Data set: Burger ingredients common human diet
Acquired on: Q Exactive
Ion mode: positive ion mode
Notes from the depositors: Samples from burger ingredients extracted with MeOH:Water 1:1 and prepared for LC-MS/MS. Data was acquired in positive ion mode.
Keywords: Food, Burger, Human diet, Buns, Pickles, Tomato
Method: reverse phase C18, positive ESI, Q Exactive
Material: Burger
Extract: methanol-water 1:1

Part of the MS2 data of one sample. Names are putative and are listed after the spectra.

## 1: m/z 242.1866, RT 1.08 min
strong (>30%): 225.160 [C12H21N2O2+ (NH3 lost)] 242.187 [C12H24N3O2+ (precursor)]
medium (5-30%): 84.081 [C5H10N+] 86.097 [C5H12N+] 129.102 [C6H13N2O+] 141.102 [C7H13N2O+] 169.098 [C8H13N2O2+ (C4H11N lost)] 197.165 [C11H21N2O+ (CH3NO lost)]
weak (<5%): 85.040 [C3H5N2O+] 112.076 112.926 113.107 [C6H13N2+] 152.144 159.969 177.956 225.127 225.183 239.911
## 2: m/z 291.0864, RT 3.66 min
strong (>30%): 123.044 [C7H7O2+] 139.039 [C7H7O3+]
medium (5-30%): 147.044 [C9H7O2+] 165.055 [C9H9O3+] 207.065 [C11H11O4+ (C4H4O2 lost)] 291.087 [C15H15O6+ (precursor)]
weak (<5%): 108.035 119.050 [C8H7O+] 137.060 [C8H9O2+] 151.039 [C8H7O3+] 161.060 [C10H9O2+] 179.071 [C10H11O3+] 181.049 [C9H9O4+] 249.076 [C13H13O5+ (C2H2O lost)] 259.801 273.076 [C15H13O5+ (H2O lost)]
## 3: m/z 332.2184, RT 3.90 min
strong (>30%): 86.097 [C5H12N+] 146.118 [C7H16NO2+] 159.113 [C7H15N2O2+]
medium (5-30%): 72.081 [C4H10N+] 87.056 [C3H7N2O+] 114.092 [C6H12NO+] 187.108 [C8H15N2O3+]
weak (<5%): 60.045 [C2H6NO+] 159.804 173.131 285.854 308.869
## 4: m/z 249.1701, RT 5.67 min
strong (>30%): 69.070 [C5H9+] 121.101 [C9H13+] 139.112 [C9H15O+] 231.159 [C12H23O4+ (H2O lost)]
medium (5-30%): 55.055 [C4H7+] 67.055 [C5H7+] 79.055 [C6H7+] 81.070 [C6H9+] 83.049 [C5H7O+] 93.070 [C7H9+] 95.086 [C7H11+] 97.065 [C6H9O+] 97.101 [C7H13+] 111.117 [C8H15+] 157.123 [C9H17O2+ (C3H8O3 lost)]
weak (<5%): 51.023 57.034 [C3H5O+] 71.050 73.065 174.939 184.969 239.841
## 5: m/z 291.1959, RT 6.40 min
strong (>30%): 81.070 [C6H9+] 273.186 [C18H25O2+ (H2O lost)] 291.195 [C18H27O3+ (precursor)]
medium (5-30%): 79.054 [C6H7+] 81.034 [C5H5O+] 95.086 [C7H11+] 105.070 [C8H9+] 107.085 [C8H11+] 109.065 [C7H9O+] 119.086 [C9H11+] 121.065 [C8H9O+] 121.101 [C9H13+] 123.081 [C8H11O+] 123.117 [C9H15+] 131.086 [C10H11+] 133.101 [C10H13+] 135.081 [C9H11O+] 145.101 [C11H13+] 147.117 [C11H15+] 149.097 [C10H13O+] 157.102 [C12H13+] 217.160
## 6: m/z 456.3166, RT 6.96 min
strong (>30%): 57.034 [C3H5O+] 89.060 [C4H9O2+] 133.086 [C6H13O3+]
medium (5-30%): 59.050 [C3H7O+] 87.044 [C4H7O2+] 99.081 [C6H11O+] 101.096 [C6H13O+] 115.076 [C6H11O2+] 131.071 [C6H11O3+] 157.123 [C9H17O2+] 177.113 [C8H17O4+] 283.175 [C12H27O7+] 323.207 [C15H31O7+]
weak (<5%): 89.971 91.889 101.079 433.302
## 7: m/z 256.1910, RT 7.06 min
strong (>30%): 62.061 [C2H8NO+] 238.180 [C14H24NO2+ (H2O lost)]
medium (5-30%): 67.055 [C5H7+] 81.070 [C6H9+] 167.086 239.164 [C14H23O3+ (NH3 lost)] 256.191 [C14H26NO3+ (precursor)]
weak (<5%): 69.070 83.086 91.055 93.070 [C7H9+] 95.086 107.086 121.102 122.109 131.086 133.102 149.133 [C11H17+] 159.117 177.128 238.156 238.206
## 8: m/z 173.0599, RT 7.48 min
strong (>30%): 115.054 [C9H7+ (C2H2O2 lost)] 143.049 [C10H7O+ (CH2O lost)] 173.060 [C11H9O2+ (precursor)]
medium (5-30%): 150.014 161.060
weak (<5%): 67.055 91.889 99.003 100.112 109.101 113.963 117.070 [C9H9+ (C2O2 lost)] 122.019 128.143 130.966 132.004 145.066 149.941 149.978
## 9: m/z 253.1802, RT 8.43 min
strong (>30%): 81.070 [C6H9+] 93.070 [C7H9+] 95.086 [C7H11+] 97.101 [C7H13+] 107.086 [C8H11+] 119.086 [C9H11+] 125.096 [C8H13O+] 235.169 [C15H23O2+ (H2O lost)] 253.180 [C15H25O3+ (precursor)]
medium (5-30%): 55.055 [C4H7+] 67.055 [C5H7+] 69.070 [C5H9+] 79.055 [C6H7+] 83.086 [C6H11+] 91.054 [C7H7+] 97.065 [C6H9O+] 109.065 [C7H9O+] 109.101 [C8H13+] 121.101 [C9H13+] 123.081 [C8H11O+] 133.101 [C10H13+] 137.096 [C9H13O+]
## 10: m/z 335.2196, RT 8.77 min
strong (>30%): 335.219 [C18H32NaO4+ (precursor)]
medium (5-30%): 91.054 [C7H7+] 95.086 [C7H11+] 113.096 [C7H13O+] 119.086 [C9H11+] 131.086 [C10H11+] 145.102 [C11H13+] 165.127 [C11H17O+] 169.101 [C13H13+] 187.112 201.127 205.122 257.189 299.201 317.209 [C18H30NaO3+ (H2O lost)]
weak (<5%): 67.055 [C5H7+] 87.044 [C4H7O2+] 117.070 [C9H9+] 133.101 [C10H13+] 159.118 [C12H15+] 175.148 [C13H19+] 189.163 [C14H21+]
## 11: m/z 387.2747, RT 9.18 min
strong (>30%): 67.055 [C5H7+] 71.050 [C4H7O+] 79.055 [C6H7+] 81.070 [C6H9+] 83.086 [C6H11+] 93.070 [C7H9+] 95.086 [C7H11+] 105.070 [C8H9+] 107.086 [C8H11+] 109.101 [C8H13+] 119.086 [C9H11+] 121.101 [C9H13+] 133.101 [C10H13+] 135.117 [C10H15+] 147.117 [C11H15+] 149.133 [C11H17+] 159.117 [C12H15+] 173.133 [C13H17+] 259.205 [C18H27O+] 277.217 [C18H29O2+] 351.253 [C21H35O4+ (2 H2O lost)] 369.265 [C21H37O5+ (H2O lost)]
## 12: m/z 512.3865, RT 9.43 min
strong (>30%): 57.034 [C3H5O+] 104.107 [C5H14NO+] 157.122 184.074 [C5H15NO4P+] 322.275 340.285
medium (5-30%): 59.050 [C3H7O+] 86.097 [C5H12N+] 89.060 99.081 [C6H11O+] 101.096 [C6H13O+] 115.075
weak (<5%): 60.081 [C3H10N+] 81.070 [C6H9+] 95.086 97.065 125.000 [C2H6O4P+] 172.078 222.185 272.860 310.105 494.322
## 13: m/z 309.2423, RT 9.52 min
strong (>30%): 67.055 [C5H7+] 71.086 [C5H11+] 81.070 [C6H9+] 93.070 [C7H9+] 95.086 [C7H11+] 99.080 [C6H11O+] 107.086 [C8H11+] 245.048 277.098 277.217 [C18H29O2+ (CH4O lost)]
medium (5-30%): 79.055 [C6H7+] 109.102 [C8H13+] 121.101 [C9H13+] 125.096 [C8H13O+] 133.101 [C10H13+] 135.117 [C10H15+] 147.117 [C11H15+] 151.112 [C10H15O+] 161.133 [C12H17+] 165.128 [C11H17O+] 249.103 309.243 [C19H33O3+ (precursor)]
## 14: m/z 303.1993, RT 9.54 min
strong (>30%): 81.070 [C6H9+] 95.086 [C7H11+] 285.189 [C16H29O2S+ (H2O lost)]
medium (5-30%): 55.055 [C4H7+] 67.055 [C5H7+] 69.070 [C5H9+] 79.055 [C6H7+] 83.086 [C6H11+] 91.055 [C7H7+] 93.070 [C7H9+] 107.086 [C8H11+] 109.101 [C8H13+] 119.086 [C9H11+] 121.101 [C9H13+] 133.102 [C10H13+] 135.117 [C10H15+] 147.117 [C11H15+] 203.180 [C15H23+] 235.170 [C15H23O2+ (CH8OS lost)]
weak (<5%): 123.117 137.097 [C9H13O+] 285.220
## 15: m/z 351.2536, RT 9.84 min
strong (>30%): 67.055 [C5H7+] 69.070 [C5H9+] 81.070 [C6H9+] 93.070 [C7H9+] 95.086 [C7H11+] 105.070 [C8H9+] 119.086 [C9H11+] 133.101 [C10H13+] 147.117 [C11H15+] 161.133 [C12H17+] 259.205 [C18H27O+ (C3H8O3 lost)] 277.217 [C18H29O2+ (C3H6O2 lost)] 351.254 [C21H35O4+ (precursor)]
medium (5-30%): 79.055 [C6H7+] 83.086 [C6H11+] 107.086 [C8H11+] 109.101 [C8H13+] 121.101 [C9H13+] 131.086 [C10H11+] 149.133 [C11H17+] 175.148 [C13H19+] 263.163
## 16: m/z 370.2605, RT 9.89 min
strong (>30%): 60.045 [C2H6NO+] 139.112 [C9H15O+] 293.212 [C18H29O3+ (C2H7NO2 lost)] 370.260 [C20H36NO5+ (precursor)]
medium (5-30%): 67.055 [C5H7+] 69.070 [C5H9+] 71.086 [C5H11+] 79.055 [C6H7+] 81.070 [C6H9+] 95.086 [C7H11+] 99.080 [C6H11O+] 100.112 [C6H14N+] 109.102 [C8H13+] 135.117 [C10H15+] 138.128 [C9H16N+] 151.112 [C10H15O+] 155.107 [C9H15O2+] 156.138 [C9H18NO+] 198.150 [C11H20NO2+] 275.202 [C18H27O2+ (C2H9NO3 lost)] 292.228 [C18H30NO2+ (C2H6O3 lost)] 352.249 [C20H34NO4+ (H2O lost)]
## 17: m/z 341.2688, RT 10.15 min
strong (>30%): 81.070 [C6H9+] 85.101 [C6H13+] 93.070 [C7H9+] 95.086 [C7H11+] 113.096 [C7H13O+] 135.117 [C10H15+] 149.132 [C11H17+] 165.127 [C11H17O+] 195.138 [C12H19O2+] 277.217 [C18H29O2+ (C2H8O2 lost)]
medium (5-30%): 67.055 [C5H7+] 71.086 [C5H11+] 83.086 [C6H11+] 91.054 [C7H7+] 105.070 [C8H9+] 107.086 [C8H11+] 111.081 [C7H11O+] 121.101 [C9H13+] 133.101 [C10H13+] 147.117 [C11H15+] 159.117 [C12H15+] 161.133 [C12H17+]
## 18: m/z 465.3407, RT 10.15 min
strong (>30%): 57.034 [C3H5O+] 59.050 [C3H7O+] 157.122 [C9H17O2+]
medium (5-30%): 81.070 [C6H9+] 99.081 [C6H11O+] 115.076 [C6H11O2+] 117.091 [C6H13O2+]
weak (<5%): 71.086 85.101 97.065 134.000 149.023 [C8H5O3+] 319.024
## 19: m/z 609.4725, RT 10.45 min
strong (>30%): 81.070 [C6H9+] 95.086 [C7H11+] 109.101 [C8H13+] 279.232 [C18H31O2+]
medium (5-30%): 67.055 [C5H7+] 69.070 [C5H9+] 93.070 [C7H9+] 97.101 [C7H13+] 107.086 [C8H11+] 121.101 [C9H13+] 123.117 [C9H15+] 131.086 [C10H11+] 133.101 [C10H13+] 135.117 [C10H15+] 137.133 [C10H17+] 149.133 [C11H17+] 189.112 [C9H17O4+] 195.137 [C12H19O2+] 261.221 [C18H29O+] 277.217 [C18H29O2+] 297.242 [C18H33O3+] 401.341 [C27H45O2+]
## 20: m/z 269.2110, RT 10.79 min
strong (>30%): 95.086 [C7H11+] 209.190 269.211 [C16H29O3+ (precursor)]
medium (5-30%): 57.070 [C4H9+] 67.055 [C5H7+] 69.070 [C5H9+] 71.086 [C5H11+] 79.054 [C6H7+] 81.070 [C6H9+] 83.086 [C6H11+] 85.101 [C6H13+] 93.070 [C7H9+] 107.086 [C8H11+] 109.101 [C8H13+] 121.101 [C9H13+] 135.117 [C10H15+] 169.159 205.195 [C15H25+ (CH2O2 + H2O lost)] 251.201 [C16H27O2+ (H2O lost)]
weak (<5%): 55.055 [C4H7+] 83.049 [C5H7O+] 149.133 [C11H17+]

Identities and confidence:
1 (242.1866): Likely formula C12H23N3O2 ([M+H]+, ion C12H24N3O2+).
Structure candidates for C12H23N3O2 [M+H]+, most likely first: 3-(4-aminobutyl)-6-(2-methylpropyl)piperazine-2,5-dione, CC(C)CC1NC(=O)C(CCCCN)NC1=O: 40%; 3-(4-aminobutyl)-6-[(2S)-butan-2-yl]piperazine-2,5-dione, CCC(C)C1NC(=O)C(CCCCN)NC1=O (in silico): 10%; not listed: 50%
2 (291.0864): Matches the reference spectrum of epicatechin. Formula C15H14O6, ion [M+H]+, structure Oc1cc(O)c2c(c1)OC(c1ccc(O)c(O)c1)C(O)C2. Could also be 3`,4,4`,5,7-Pentahydroxyflavan (Oc1cc(O)c2c(c1)OC(c1ccc(O)c(O)c1)CC2O).
3 (332.2184): Likely formula C15H29N3O5 ([M+H]+, ion C15H30N3O5+).
4 (249.1701): Likely formula C12H24O5 ([M+H]+, ion C12H25O5+).
5 (291.1959): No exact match. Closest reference: FA 18:4;O ([M+H]+ 293.2111), shifted by -2.0157 (-H2). That gives C18H26O3 ([M+H]+). The scaffold is a hypothesis.
6 (456.3166): Likely formula C21H42O9 ([M+NH4]+, ion C21H46NO9+).
Structure candidates for C21H42O9 [M+NH4]+, most likely first: C=CCOCC(C)OCC(C)OCCOCCOCCOCCOCCOCCO (in silico): 17%; not listed: 83%
7 (256.1910): Ion formula C14H26NO3+; adduct and structure open.
8 (173.0599): Ion formula C11H9O2+; adduct and structure open.
9 (253.1802): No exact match. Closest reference: FA 18:3;O ([M+H]+ 295.2268), shifted by -42.0470 (-C3H6). Ion C15H25O3+, neutral C15H24O3. Suggests C3H6 fewer (shorter chain). The scaffold is a hypothesis.
10 (335.2196): Ion formula C18H32NaO4+; adduct and structure open. This ion alone may not settle the call.
11 (387.2747): Likely formula C21H38O6 ([M+H]+, ion C21H39O6+).
12 (512.3865): Ion C29H55NO4P+; neutral C29H54NO4P, RDBE 4; structure open.
13 (309.2423): Ion formula C19H33O3+; adduct and structure open.
14 (303.1993): Best ion formula, uncertain: C16H31O3S+.
15 (351.2536): Ion formula C21H35O4+; adduct and structure open.
16 (370.2605): Ion formula C20H36NO5+; adduct and structure open.
17 (341.2688): Likely formula C20H36O4 ([M+H]+, ion C20H37O4+).
18 (465.3407): Ion formula C24H49O8+; adduct and structure open. Likely class: Organooxygen compounds.
19 (609.4725): Level 4: C36H64O7 | [M+H]+.
20 (269.2110): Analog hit: 8-hydroxy-8-(3-octyloxiran-2-yl)octanoic acid | CCCCCCCCC1OC1C(O)CCCCCCC(=O)O | [M+H-H2O]+ | delta -28.0313 | -C2H4. That gives C16H29O3+. The formula is firmer than the structure.
